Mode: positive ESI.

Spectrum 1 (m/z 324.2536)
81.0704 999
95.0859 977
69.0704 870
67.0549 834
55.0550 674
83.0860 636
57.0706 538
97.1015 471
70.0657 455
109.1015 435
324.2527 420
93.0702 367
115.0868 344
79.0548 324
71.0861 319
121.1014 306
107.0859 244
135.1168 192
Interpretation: Composition C19H34NO3+; not identified further. Retention 9 s.
Assigned peaks: 324.2527 C19H34NO3+ (precursor); 135.1168 C10H15+; 121.1014 C9H13+; 109.1015 C8H13+; 107.0859 C8H11+; 97.1015 C7H13+; 95.0859 C7H11+; 93.0702 C7H9+; 83.0860 C6H11+; 81.0704 C6H9+; 79.0548 C6H7+; 71.0861 C5H11+; 70.0657 C4H8N+; 69.0704 C5H9+; 67.0549 C5H7+; 57.0706 C4H9+; 55.0550 C4H7+

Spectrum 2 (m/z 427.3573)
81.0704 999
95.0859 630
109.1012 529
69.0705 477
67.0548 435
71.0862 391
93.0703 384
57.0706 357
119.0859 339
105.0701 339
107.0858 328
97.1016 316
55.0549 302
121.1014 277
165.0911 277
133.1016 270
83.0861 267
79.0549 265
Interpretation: Composition C29H47O2+; not identified further. Retention 11 s.
Assigned peaks: 165.0911 C10H13O2+; 133.1016 C10H13+; 121.1014 C9H13+; 119.0859 C9H11+; 109.1012 C8H13+; 107.0858 C8H11+; 105.0701 C8H9+; 97.1016 C7H13+; 95.0859 C7H11+; 93.0703 C7H9+; 83.0861 C6H11+; 81.0704 C6H9+; 79.0549 C6H7+; 71.0862 C5H11+; 69.0705 C5H9+; 67.0548 C5H7+; 57.0706 C4H9+; 55.0549 C4H7+

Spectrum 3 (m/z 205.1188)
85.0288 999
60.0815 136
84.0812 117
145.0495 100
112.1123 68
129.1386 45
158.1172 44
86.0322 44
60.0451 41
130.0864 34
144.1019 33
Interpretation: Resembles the [M]+ spectrum of Acetylcarnitine (CC(=O)OC(CC(=O)O)C[N+](C)(C)C, m/z 204.1230); the precursor differs by +N -CH. 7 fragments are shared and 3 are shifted. Ion formula C8H17N2O4+. The link is tentative. Retention 30 s.
Assigned peaks: 145.0495 C6H9O4+ (C2H8N2 lost); 144.1019 C7H14NO2+ (CH3NO2 lost); 85.0288 C4H5O2+; 84.0812 C5H10N+; 60.0815 C3H10N+

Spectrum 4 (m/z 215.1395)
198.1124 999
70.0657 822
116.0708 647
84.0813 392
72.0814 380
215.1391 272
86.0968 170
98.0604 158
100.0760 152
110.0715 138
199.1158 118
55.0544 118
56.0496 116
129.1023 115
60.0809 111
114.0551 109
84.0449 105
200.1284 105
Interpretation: Likely formula C10H18N2O3 ([M+H]+, ion C10H19N2O3+). Likely class: Carboxylic acids and derivatives. Retention 33 s.
Assigned peaks: 215.1391 C10H19N2O3+ (precursor); 198.1124 C10H16NO3+ (NH3 lost); 129.1023 C6H13N2O+ (C4H6O2 lost); 116.0708 C5H10NO2+ (C5H9NO lost); 114.0551 C5H8NO2+; 100.0760 C5H10NO+; 98.0604 C5H8NO+; 86.0968 C5H12N+; 84.0813 C5H10N+; 84.0449 C4H6NO+; 72.0814 C4H10N+; 70.0657 C4H8N+; 60.0809 C3H10N+; 56.0496 C3H6N+; 55.0544 C4H7+
Structure candidates for C10H18N2O3 [M+H]+, most likely first: 1-(5-aminopentanoyl)pyrrolidine-2-carboxylic acid, NCCCCC(=O)N1CCCC1C(=O)O (in silico): 19%; not listed: 81%

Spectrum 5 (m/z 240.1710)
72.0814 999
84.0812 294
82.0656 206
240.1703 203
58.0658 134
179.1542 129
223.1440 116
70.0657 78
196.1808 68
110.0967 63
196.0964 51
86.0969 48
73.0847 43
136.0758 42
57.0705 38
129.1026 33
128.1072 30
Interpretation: Composition C12H22N3O2+; not identified further. Retention 34 s.
Assigned peaks: 240.1703 C12H22N3O2+ (precursor); 223.1440 C12H19N2O2+ (NH3 lost); 196.1808 C11H22N3+ (CO2 lost); 179.1542 C11H19N2+ (CH3NO2 lost); 136.0758 C8H10NO+; 110.0967 C7H12N+; 86.0969 C5H12N+; 84.0812 C5H10N+; 82.0656 C5H8N+; 72.0814 C4H10N+; 70.0657 C4H8N+; 58.0658 C3H8N+

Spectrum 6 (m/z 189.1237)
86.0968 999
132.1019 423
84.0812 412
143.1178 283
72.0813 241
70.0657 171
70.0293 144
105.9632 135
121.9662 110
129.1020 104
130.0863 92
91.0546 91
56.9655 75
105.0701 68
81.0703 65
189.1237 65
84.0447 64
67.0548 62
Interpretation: Formula C8H16N2O3, ion [M+H]+. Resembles Gly-Ile (CCC(C)C(NC(=O)CN)C(=O)O) but not peak for peak; possibly an isomer. Retention 43 s.
Assigned peaks: 189.1237 C8H17N2O3+ (precursor); 143.1178 C7H15N2O+ (CH2O2 lost); 132.1019 C6H14NO2+ (C2H3NO lost); 130.0863 C6H12NO2+ (C2H5NO lost); 129.1020 C6H13N2O+ (C2H4O2 lost); 86.0968 C5H12N+; 84.0812 C5H10N+; 84.0447 C4H6NO+; 72.0813 C4H10N+; 70.0657 C4H8N+

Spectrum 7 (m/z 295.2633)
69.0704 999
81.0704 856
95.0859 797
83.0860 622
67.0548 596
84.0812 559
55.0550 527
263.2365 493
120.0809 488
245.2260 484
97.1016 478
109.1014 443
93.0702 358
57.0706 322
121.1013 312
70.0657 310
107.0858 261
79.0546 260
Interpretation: Not annotated. Retention 44 s.

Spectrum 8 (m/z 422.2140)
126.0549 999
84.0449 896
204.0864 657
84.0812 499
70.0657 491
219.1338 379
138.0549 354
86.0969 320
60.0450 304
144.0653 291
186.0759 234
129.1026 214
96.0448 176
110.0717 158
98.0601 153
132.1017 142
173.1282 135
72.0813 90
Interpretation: Likely formula C17H31N3O9 ([M+H]+, ion C17H32N3O9+). Retention 53 s.
Assigned peaks: 219.1338 C9H19N2O4+; 204.0864 C8H14NO5+; 186.0759 C8H12NO4+; 173.1282 C8H17N2O2+; 144.0653 C6H10NO3+; 138.0549 C7H8NO2+; 132.1017 C6H14NO2+; 129.1026 C6H13N2O+; 126.0549 C6H8NO2+; 110.0717 C5H8N3+; 98.0601 C5H8NO+; 96.0448 C5H6NO+; 86.0969 C5H12N+; 84.0812 C5H10N+; 84.0449 C4H6NO+; 72.0813 C4H10N+; 70.0657 C4H8N+; 60.0450 C2H6NO+
Structure candidates for C17H31N3O9 [M+H]+, most likely first: CC(=O)NC1C(OCC(N)C(=O)NC(CC(C)C)C(=O)O)OC(CO)C(O)C1O (in silico): 7%; CCC(C)C(NC(=O)C(N)COC1OC(CO)C(O)C(O)C1NC(C)=O)C(=O)O (in silico): 7%; not listed: 86%

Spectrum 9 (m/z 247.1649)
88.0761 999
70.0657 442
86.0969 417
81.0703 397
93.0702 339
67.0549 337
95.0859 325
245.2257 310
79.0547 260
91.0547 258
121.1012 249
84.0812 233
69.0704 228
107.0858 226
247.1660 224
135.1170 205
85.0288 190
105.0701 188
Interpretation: Composition C11H23N2O4+; not identified further. This ion alone may not settle the call. Retention 80 s.
Assigned peaks: 247.1660 C11H23N2O4+ (precursor); 135.1170 C10H15+; 121.1012 C9H13+; 107.0858 C8H11+; 105.0701 C8H9+; 95.0859 C7H11+; 93.0702 C7H9+; 91.0547 C7H7+; 88.0761 C4H10NO+; 86.0969 C5H12N+; 85.0288 C4H5O2+; 84.0812 C5H10N+; 81.0703 C6H9+; 79.0547 C6H7+; 70.0657 C4H8N+; 69.0704 C5H9+; 67.0549 C5H7+

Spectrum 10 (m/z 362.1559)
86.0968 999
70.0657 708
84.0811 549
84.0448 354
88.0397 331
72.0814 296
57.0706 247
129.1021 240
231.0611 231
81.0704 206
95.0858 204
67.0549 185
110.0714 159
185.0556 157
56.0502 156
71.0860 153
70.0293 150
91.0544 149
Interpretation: Likely formula C14H23N3O8 ([M+H]+, ion C14H24N3O8+). Retention 80 s.
Assigned peaks: 231.0611 C8H11N2O6+; 185.0556 C7H9N2O4+; 129.1021 C6H13N2O+; 110.0714 C5H8N3+; 95.0858 C7H11+; 91.0544 C7H7+; 88.0397 C3H6NO2+; 86.0968 C5H12N+; 84.0811 C5H10N+; 84.0448 C4H6NO+; 81.0704 C6H9+; 72.0814 C4H10N+; 71.0860 C5H11+; 70.0657 C4H8N+; 70.0293 C3H4NO+; 67.0549 C5H7+; 57.0706 C4H9+; 56.0502 C3H6N+
Structure candidates for C14H23N3O8 [M+H]+, most likely first: Asp-Asp-Ile, CCC(C)C(NC(=O)C(CC(=O)O)NC(=O)C(N)CC(=O)O)C(=O)O: 8%; Asp-Asp-Leu, CC(C)CC(NC(=O)C(CC(=O)O)NC(=O)C(N)CC(=O)O)C(=O)O: 6%; not listed: 86%

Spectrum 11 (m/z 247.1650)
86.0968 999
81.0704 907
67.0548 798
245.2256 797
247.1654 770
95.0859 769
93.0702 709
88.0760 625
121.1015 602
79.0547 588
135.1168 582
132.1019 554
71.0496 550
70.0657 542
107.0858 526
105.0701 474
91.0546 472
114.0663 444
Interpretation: Composition C11H23N2O4+; not identified further. This ion alone may not settle the call. Retention 103 s.
Assigned peaks: 247.1654 C11H23N2O4+ (precursor); 135.1168 C10H15+; 132.1019 C6H14NO2+; 121.1015 C9H13+; 107.0858 C8H11+; 105.0701 C8H9+; 95.0859 C7H11+; 93.0702 C7H9+; 91.0546 C7H7+; 88.0760 C4H10NO+; 86.0968 C5H12N+; 81.0704 C6H9+; 79.0547 C6H7+; 71.0496 C4H7O+; 70.0657 C4H8N+; 67.0548 C5H7+

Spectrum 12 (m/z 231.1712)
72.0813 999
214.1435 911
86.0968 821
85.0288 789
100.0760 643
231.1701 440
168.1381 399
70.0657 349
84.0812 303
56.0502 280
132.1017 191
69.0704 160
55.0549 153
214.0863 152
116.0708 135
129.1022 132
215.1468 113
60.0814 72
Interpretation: Tentative composition C11H23N2O3+. Retention 125 s.
Assigned peaks: 231.1701 C11H23N2O3+ (precursor); 214.1435 C11H20NO3+ (NH3 lost); 168.1381 C10H18NO+ (CH5NO2 lost); 132.1017 C6H14NO2+ (C5H9NO lost); 129.1022 C6H13N2O+; 116.0708 C5H10NO2+; 100.0760 C5H10NO+; 86.0968 C5H12N+; 85.0288 C4H5O2+; 84.0812 C5H10N+; 72.0813 C4H10N+; 70.0657 C4H8N+; 69.0704 C5H9+; 60.0814 C3H10N+; 56.0502 C3H6N+; 55.0549 C4H7+

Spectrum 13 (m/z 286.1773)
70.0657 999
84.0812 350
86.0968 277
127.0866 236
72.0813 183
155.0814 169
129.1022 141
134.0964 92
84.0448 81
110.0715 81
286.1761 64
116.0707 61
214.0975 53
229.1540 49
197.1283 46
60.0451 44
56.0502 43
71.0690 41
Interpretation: Likely formula C13H23N3O4 ([M+H]+, ion C13H24N3O4+). Retention 128 s.
Assigned peaks: 286.1761 C13H24N3O4+ (precursor); 197.1283 C10H17N2O2+ (C3H7NO2 lost); 155.0814 C7H11N2O2+; 134.0964 C9H12N+; 129.1022 C6H13N2O+; 127.0866 C6H11N2O+; 116.0707 C5H10NO2+; 110.0715 C5H8N3+; 86.0968 C5H12N+; 84.0812 C5H10N+; 84.0448 C4H6NO+; 72.0813 C4H10N+; 70.0657 C4H8N+; 60.0451 C2H6NO+; 56.0502 C3H6N+
Structure candidates for C13H23N3O4 [M+H]+, most likely first: Gly-Pro-Ile, CCC(C)C(NC(=O)C1CCCN1C(=O)CN)C(=O)O: 15%; Gly-Pro-Leu, CC(C)CC(NC(=O)C1CCCN1C(=O)CN)C(=O)O: 10%; not listed: 75%

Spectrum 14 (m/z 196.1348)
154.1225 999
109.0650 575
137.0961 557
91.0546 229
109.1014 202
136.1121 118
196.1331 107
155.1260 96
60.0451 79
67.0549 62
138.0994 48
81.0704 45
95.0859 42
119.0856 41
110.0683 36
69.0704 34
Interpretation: Composition C11H18NO2+; not identified further. Retention 143 s.
Assigned peaks: 196.1331 C11H18NO2+ (precursor); 154.1225 C9H16NO+ (C2H2O lost); 137.0961 C9H13O+ (C2H5NO lost); 136.1121 C9H14N+ (C2H4O2 lost); 119.0856 C9H11+ (C2H7NO2 lost); 109.1014 C8H13+ (C3H5NO2 lost); 109.0650 C7H9O+ (C4H9NO lost); 95.0859 C7H11+; 91.0546 C7H7+; 81.0704 C6H9+; 67.0549 C5H7+; 60.0451 C2H6NO+

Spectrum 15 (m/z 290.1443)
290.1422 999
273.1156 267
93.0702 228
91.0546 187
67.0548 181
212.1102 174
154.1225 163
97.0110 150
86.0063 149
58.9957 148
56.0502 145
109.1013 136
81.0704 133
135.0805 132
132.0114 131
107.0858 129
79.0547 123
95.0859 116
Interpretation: Likely formula C13H23NO4S ([M+H]+, ion C13H24NO4S+). Likely class: Carboxylic acids and derivatives. Retention 146 s.
Assigned peaks: 290.1422 C13H24NO4S+ (precursor); 273.1156 C13H21O4S+ (NH3 lost); 212.1102 C11H18NOS+ (C2H6O3 lost); 154.1225 C9H16NO+; 135.0805 C9H11O+; 132.0114 C4H6NO2S+; 109.1013 C8H13+; 107.0858 C8H11+; 97.0110 C5H5S+; 95.0859 C7H11+; 93.0702 C7H9+; 91.0546 C7H7+; 86.0063 C3H4NS+; 81.0704 C6H9+; 79.0547 C6H7+; 67.0548 C5H7+; 58.9957 C2H3S+; 56.0502 C3H6N+
Structure candidates for C13H23NO4S [M+H]+, most likely first: COC(=O)CCCCCCCC1NC(C(=O)O)CS1 (in silico): 19%; not listed: 81%

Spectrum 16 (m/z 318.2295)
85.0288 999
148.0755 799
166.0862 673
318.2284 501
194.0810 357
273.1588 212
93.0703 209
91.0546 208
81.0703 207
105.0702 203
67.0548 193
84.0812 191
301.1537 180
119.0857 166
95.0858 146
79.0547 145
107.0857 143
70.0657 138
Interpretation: Lipid: CAR 9:0;O (C16H31NO5, [M+H]+). Retention 147 s.
Assigned peaks: 318.2284 C16H32NO5+ (precursor); 166.0862 C9H12NO2+; 148.0755 C9H10NO+; 119.0857 C9H11+; 107.0857 C8H11+; 105.0702 C8H9+; 95.0858 C7H11+; 93.0703 C7H9+; 91.0546 C7H7+; 85.0288 C4H5O2+; 84.0812 C5H10N+; 81.0703 C6H9+; 79.0547 C6H7+; 70.0657 C4H8N+; 67.0548 C5H7+

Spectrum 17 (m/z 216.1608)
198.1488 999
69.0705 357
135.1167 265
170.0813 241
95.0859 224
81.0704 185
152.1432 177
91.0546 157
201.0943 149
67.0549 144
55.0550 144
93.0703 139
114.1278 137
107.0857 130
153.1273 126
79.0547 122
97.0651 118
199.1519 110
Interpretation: Composition C11H22NO3+; not identified further. Retention 148 s.
Assigned peaks: 198.1488 C11H20NO2+ (H2O lost); 153.1273 C10H17O+ (CH5NO2 lost); 152.1432 C10H18N+ (CH2O2 + H2O lost); 135.1167 C10H15+ (CH7NO3 lost); 114.1278 C7H16N+; 107.0857 C8H11+; 97.0651 C6H9O+; 95.0859 C7H11+; 93.0703 C7H9+; 91.0546 C7H7+; 81.0704 C6H9+; 79.0547 C6H7+; 69.0705 C5H9+; 67.0549 C5H7+; 55.0550 C4H7+

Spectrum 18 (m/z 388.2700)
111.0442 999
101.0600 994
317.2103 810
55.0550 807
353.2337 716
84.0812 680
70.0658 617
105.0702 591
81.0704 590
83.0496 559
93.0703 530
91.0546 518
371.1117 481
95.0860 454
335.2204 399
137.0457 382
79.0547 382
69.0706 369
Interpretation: Composition C20H38NO6+; not identified further. Likely class: Fatty Acyls. Retention 151 s.
Assigned peaks: 353.2337 C20H33O5+ (H2O + NH3 lost); 137.0457 C4H9O5+; 111.0442 C6H7O2+; 105.0702 C8H9+; 101.0600 C5H9O2+; 95.0860 C7H11+; 93.0703 C7H9+; 91.0546 C7H7+; 83.0496 C5H7O+; 81.0704 C6H9+; 79.0547 C6H7+; 69.0706 C5H9+; 55.0550 C4H7+

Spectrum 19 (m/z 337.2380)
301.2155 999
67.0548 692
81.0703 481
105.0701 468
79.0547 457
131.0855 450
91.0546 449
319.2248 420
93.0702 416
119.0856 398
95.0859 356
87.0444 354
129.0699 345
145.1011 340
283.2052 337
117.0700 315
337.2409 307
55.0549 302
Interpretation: Composition C20H33O4+; not identified further. Retention 156 s.
Assigned peaks: 337.2409 C20H33O4+ (precursor); 301.2155 C20H29O2+ (2 H2O lost); 283.2052 C20H27O+ (3 H2O lost); 145.1011 C11H13+; 131.0855 C10H11+; 129.0699 C10H9+; 119.0856 C9H11+; 117.0700 C9H9+; 105.0701 C8H9+; 95.0859 C7H11+; 93.0702 C7H9+; 91.0546 C7H7+; 87.0444 C4H7O2+; 81.0703 C6H9+; 79.0547 C6H7+; 67.0548 C5H7+; 55.0549 C4H7+
Structure candidates, most likely first: dinoprost, CCCCCC(O)C=CC1C(O)CC(O)C1CC=CCCCC(=O)O as [M+H-H2O]+: 30%; PGB1, CCCCCC(O)C=CC1=C(CCCCCCC(=O)O)C(=O)CC1 as [M+H]+: 26%; Prostaglandin F2-alpha 1,11-lactone, CCCCCC(O)C=CC1C2CC(O)C1CC=CCCCC(=O)O2 as [M+H]+: 4%; not listed: 40%

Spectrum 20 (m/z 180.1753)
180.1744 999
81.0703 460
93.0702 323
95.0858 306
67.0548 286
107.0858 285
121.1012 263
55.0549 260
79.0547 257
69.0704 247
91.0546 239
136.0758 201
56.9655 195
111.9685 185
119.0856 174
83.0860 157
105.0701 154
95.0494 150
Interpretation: Composition C12H22N+; not identified further. Possibly formed in the source. Retention 157 s.
Assigned peaks: 180.1744 C12H22N+ (precursor); 121.1012 C9H13+ (C3H9N lost); 107.0858 C8H11+ (C4H11N lost); 95.0858 C7H11+ (C5H11N lost); 93.0702 C7H9+ (C5H13N lost); 91.0546 C7H7+ (C5H15N lost); 83.0860 C6H11+ (C6H11N lost); 81.0703 C6H9+ (C6H13N lost); 79.0547 C6H7+; 69.0704 C5H9+; 67.0548 C5H7+; 55.0549 C4H7+

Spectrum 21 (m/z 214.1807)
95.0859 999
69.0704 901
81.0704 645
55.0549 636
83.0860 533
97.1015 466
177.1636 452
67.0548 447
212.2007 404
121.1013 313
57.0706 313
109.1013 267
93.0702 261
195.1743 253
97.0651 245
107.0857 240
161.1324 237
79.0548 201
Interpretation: Likely formula C12H20O2 ([M+NH4]+, ion C12H24NO2+). Retention 158 s.
Assigned peaks: 161.1324 C12H17+ (2 H2O + NH3 lost); 121.1013 C9H13+ (C3H11NO2 lost); 109.1013 C8H13+; 107.0857 C8H11+; 97.1015 C7H13+; 97.0651 C6H9O+; 95.0859 C7H11+; 93.0702 C7H9+; 83.0860 C6H11+; 81.0704 C6H9+; 79.0548 C6H7+; 69.0704 C5H9+; 67.0548 C5H7+; 57.0706 C4H9+; 55.0549 C4H7+

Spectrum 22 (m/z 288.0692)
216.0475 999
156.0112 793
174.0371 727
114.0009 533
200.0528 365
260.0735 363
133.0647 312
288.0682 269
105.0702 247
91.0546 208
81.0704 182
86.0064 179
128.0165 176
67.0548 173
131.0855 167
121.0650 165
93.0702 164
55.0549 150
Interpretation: Tentative composition C15H14NO3S+. Retention 158 s.
Assigned peaks: 288.0682 C15H14NO3S+ (precursor); 260.0735 C14H14NO2S+ (CO lost); 216.0475 C12H10NOS+ (C3H4O2 lost); 200.0528 C12H10NS+ (C3H4O3 lost); 174.0371 C10H8NS+; 156.0112 C6H6NO2S+; 133.0647 C9H9O+; 131.0855 C10H11+; 128.0165 C5H6NOS+; 121.0650 C8H9O+; 114.0009 C4H4NOS+; 105.0702 C8H9+; 93.0702 C7H9+; 91.0546 C7H7+; 86.0064 C3H4NS+; 81.0704 C6H9+; 67.0548 C5H7+; 55.0549 C4H7+
Structure candidates for C15H13NO3S [M+H]+, most likely first: COc1cc(C)c2c(=O)c(-c3nc(C)cs3)coc2c1: 7%; O=C(O)c1ccc(SCC2COc3ccccc32)nc1: 7%; O=C(O)c1ccnc(SCC2COc3ccccc32)c1: 5%; O=C(O)c1ccnc(SCC2Cc3ccccc3O2)c1: 3%; not listed: 78%

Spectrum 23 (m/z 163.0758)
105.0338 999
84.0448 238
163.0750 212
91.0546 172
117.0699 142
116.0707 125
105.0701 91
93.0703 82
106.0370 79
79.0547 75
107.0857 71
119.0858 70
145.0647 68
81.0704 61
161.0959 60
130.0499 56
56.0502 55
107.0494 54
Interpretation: Likely formula C10H10O2 ([M+H]+, ion C10H11O2+). Retention 160 s.
Assigned peaks: 163.0750 C10H11O2+ (precursor); 145.0647 C10H9O+ (H2O lost); 119.0858 C9H11+ (CO2 lost); 117.0699 C9H9+ (CH2O2 lost); 107.0857 C8H11+ (C2O2 lost); 107.0494 C7H7O+ (C3H4O lost); 105.0701 C8H9+ (C2H2O2 lost); 105.0338 C7H5O+ (C3H6O lost); 93.0703 C7H9+ (C3H2O2 lost); 91.0546 C7H7+ (C3H4O2 lost); 81.0704 C6H9+ (C4H2O2 lost); 79.0547 C6H7+ (C4H4O2 lost)
Structure candidates for C10H10O2 [M+H]+, most likely first: Benzoylacetone, CC(=O)CC(=O)c1ccccc1: 35%; Allyl benzoate, C=CCOC(=O)c1ccccc1: 21%; 3-(4-methylpent-3-en-1-ynyl)-2H-furan-5-one, CC(C)=CC#CC1=CC(=O)OC1: 4%; not listed: 40%

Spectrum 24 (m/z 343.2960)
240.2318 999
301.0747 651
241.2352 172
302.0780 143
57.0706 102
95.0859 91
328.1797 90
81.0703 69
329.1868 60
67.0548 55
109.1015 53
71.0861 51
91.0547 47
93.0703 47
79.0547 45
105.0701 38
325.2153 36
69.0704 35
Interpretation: Composition C19H39N2O3+; not identified further. Likely class: Carboxylic acids and derivatives. Retention 162 s.
Assigned peaks: 240.2318 C15H30NO+; 109.1015 C8H13+; 95.0859 C7H11+; 93.0703 C7H9+; 91.0547 C7H7+; 81.0703 C6H9+; 79.0547 C6H7+; 71.0861 C5H11+; 67.0548 C5H7+; 57.0706 C4H9+

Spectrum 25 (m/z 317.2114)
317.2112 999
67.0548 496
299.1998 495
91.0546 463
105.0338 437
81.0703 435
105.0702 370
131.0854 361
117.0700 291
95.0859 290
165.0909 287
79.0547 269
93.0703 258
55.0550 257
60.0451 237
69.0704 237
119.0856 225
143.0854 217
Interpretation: Composition C20H29O3+; not identified further. Retention 164 s.
Assigned peaks: 317.2112 C20H29O3+ (precursor); 299.1998 C20H27O2+ (H2O lost); 165.0909 C10H13O2+; 143.0854 C11H11+; 131.0854 C10H11+; 119.0856 C9H11+; 117.0700 C9H9+; 105.0702 C8H9+; 105.0338 C7H5O+; 95.0859 C7H11+; 93.0703 C7H9+; 91.0546 C7H7+; 81.0703 C6H9+; 79.0547 C6H7+; 69.0704 C5H9+; 67.0548 C5H7+; 55.0550 C4H7+
Structure candidates, most likely first: CCCCC=CC=CC1=C(C=CCCCCC(=O)O)CCC1=O as [M+H]+: 10%; Prostaglandin J2, CCCCCC(O)C=CC1C(=O)C=CC1CC=CCCCC(=O)O as [M+H-H2O]+: 9%; not listed: 81%

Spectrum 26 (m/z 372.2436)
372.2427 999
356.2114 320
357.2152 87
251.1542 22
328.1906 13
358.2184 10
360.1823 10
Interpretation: Putatively Gentian violet cation (C25H30N3, [M]+): CN(C)c1ccc(C(=C2C=CC(=[N+](C)C)C=C2)c2ccc(N(C)C)cc2)cc1 Isomers are not excluded. Belongs to Benzenoids / Benzene and substituted derivatives. Retention 167 s.
Assigned peaks: 372.2427 C25H30N3+ (precursor); 356.2114 C24H26N3+ (CH4 lost); 251.1542 C17H19N2+

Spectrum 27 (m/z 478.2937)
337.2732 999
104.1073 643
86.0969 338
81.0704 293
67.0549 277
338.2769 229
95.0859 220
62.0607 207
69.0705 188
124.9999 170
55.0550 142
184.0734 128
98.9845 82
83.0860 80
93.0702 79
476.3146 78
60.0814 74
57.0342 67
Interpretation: Composition C23H45NO7P+; not identified further. Likely class: Glycerophospholipids. Retention 173 s.
Assigned peaks: 337.2732 C21H37O3+; 184.0734 C5H15NO4P+; 124.9999 C2H6O4P+; 104.1073 C5H14NO+; 98.9845 H4O4P+; 95.0859 C7H11+; 93.0702 C7H9+; 86.0969 C5H12N+; 83.0860 C6H11+; 81.0704 C6H9+; 69.0705 C5H9+; 67.0549 C5H7+; 62.0607 C2H8NO+; 60.0814 C3H10N+; 57.0342 C3H5O+; 55.0550 C4H7+

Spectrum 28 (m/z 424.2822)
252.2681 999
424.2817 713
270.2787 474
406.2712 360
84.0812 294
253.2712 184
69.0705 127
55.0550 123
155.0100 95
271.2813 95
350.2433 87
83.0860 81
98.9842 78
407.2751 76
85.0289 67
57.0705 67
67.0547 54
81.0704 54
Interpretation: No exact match. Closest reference: LPE O-16:1 ([M+H]+ 438.2979), shifted by -14.0157 (-CH2). 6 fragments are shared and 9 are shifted. Likely C20H42NO6P, observed as [M+H]+. Probably one CH2 fewer (demethylated form or lower homolog); the site is not known. Treat the relationship as a lead only. Retention 175 s.
Assigned peaks: 424.2817 C20H43NO6P+ (precursor); 406.2712 C20H41NO5P+ (H2O lost); 270.2787 C17H36NO+; 252.2681 C17H34N+; 155.0100 C3H8O5P+; 98.9842 H4O4P+; 84.0812 C5H10N+; 83.0860 C6H11+; 81.0704 C6H9+; 69.0705 C5H9+; 67.0547 C5H7+

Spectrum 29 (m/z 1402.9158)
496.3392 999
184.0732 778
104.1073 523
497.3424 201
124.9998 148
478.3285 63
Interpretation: Unassigned. Retention 176 s.

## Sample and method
Sample origin: Mus musculus
Acquired on: Q Exactive Plus
Time: 10 days of treatment
Health: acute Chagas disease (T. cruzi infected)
Intestine segment position: C
Treatment: vehicle
Material: large intestine tissue
Data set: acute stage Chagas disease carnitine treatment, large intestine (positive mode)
